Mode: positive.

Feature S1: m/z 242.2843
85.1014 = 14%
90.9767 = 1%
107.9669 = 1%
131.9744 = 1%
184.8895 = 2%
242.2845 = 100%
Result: The ion is C16H36N+. Likely class: Organonitrogen compounds. Estimated probability 1.00. Retention time: 2.5 min.
Annotated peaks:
  242.2845 C16H36N+ precursor
  85.1014 C6H13+

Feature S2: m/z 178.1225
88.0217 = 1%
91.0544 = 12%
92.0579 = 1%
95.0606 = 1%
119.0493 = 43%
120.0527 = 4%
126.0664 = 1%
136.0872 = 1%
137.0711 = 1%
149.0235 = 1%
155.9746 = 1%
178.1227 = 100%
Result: The ion is C11H16NO+. Estimated probability 1.00. Retention time: 2.5 min.
Annotated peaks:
  178.1227 C11H16NO+ precursor
  119.0493 C8H7O+ (loss of C3H9N)
  91.0544 C7H7+ (loss of C4H9NO)

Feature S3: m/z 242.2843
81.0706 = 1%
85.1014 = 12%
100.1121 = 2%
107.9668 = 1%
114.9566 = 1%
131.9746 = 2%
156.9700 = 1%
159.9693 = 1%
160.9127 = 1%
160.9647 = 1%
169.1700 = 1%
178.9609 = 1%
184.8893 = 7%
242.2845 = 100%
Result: The ion is C16H36N+. Likely class: Organonitrogen compounds. Estimated probability 0.96. Retention time: 2.6 min.
Annotated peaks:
  242.2845 C16H36N+ precursor
  100.1121 C6H14N+
  85.1014 C6H13+

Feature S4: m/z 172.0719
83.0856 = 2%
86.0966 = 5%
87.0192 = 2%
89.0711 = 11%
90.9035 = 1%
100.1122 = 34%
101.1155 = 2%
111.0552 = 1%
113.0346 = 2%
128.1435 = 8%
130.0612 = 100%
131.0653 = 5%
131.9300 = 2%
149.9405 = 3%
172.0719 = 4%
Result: Ion C6H10N3O3+, likely [M+H]+ of C6H9N3O3; structure open. Estimated probability 0.92. Retention time: 2.6 min.
Annotated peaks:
  172.0719 C6H10N3O3+ precursor
  130.0612 C4H8N3O2+ (loss of C2H2O)
  89.0711 C3H9N2O+ (loss of C3HNO2)
Ranked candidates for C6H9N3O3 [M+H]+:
  1-[2-(nitromethylidene)imidazolidin-1-yl]ethanone, CC(=O)N1CCNC1=C[N+](=O)[O-]: 11%
  other: 89%

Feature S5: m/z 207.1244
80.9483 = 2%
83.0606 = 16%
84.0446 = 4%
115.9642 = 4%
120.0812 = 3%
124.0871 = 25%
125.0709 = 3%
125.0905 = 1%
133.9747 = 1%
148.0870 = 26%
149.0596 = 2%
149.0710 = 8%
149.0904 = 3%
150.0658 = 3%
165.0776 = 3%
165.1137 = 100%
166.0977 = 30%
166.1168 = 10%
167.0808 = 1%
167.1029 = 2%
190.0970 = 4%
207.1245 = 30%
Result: The ion is C10H15N4O+. Estimated probability 0.95. Retention time: 2.6 min.
Annotated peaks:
  207.1245 C10H15N4O+ precursor
  166.0977 C8H12N3O+ (loss of C2H3N)
  165.1137 C8H13N4+ (loss of C2H2O)
  149.0710 C8H9N2O+ (loss of C2H6N2)
  148.0870 C8H10N3+ (loss of C2H5NO)
  124.0871 C6H10N3+ (loss of C4H5NO)
  84.0446 C4H6NO+
  83.0606 C4H7N2+

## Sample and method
Instrument: Q Exactive
Study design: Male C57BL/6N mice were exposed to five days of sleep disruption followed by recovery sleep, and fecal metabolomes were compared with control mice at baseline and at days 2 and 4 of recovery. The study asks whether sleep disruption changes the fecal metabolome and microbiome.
This injection: run type: blank; method: C18 UHPLC, Q Exactive, positive mode
Dataset: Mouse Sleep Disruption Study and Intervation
Keywords: Sleep Disruption
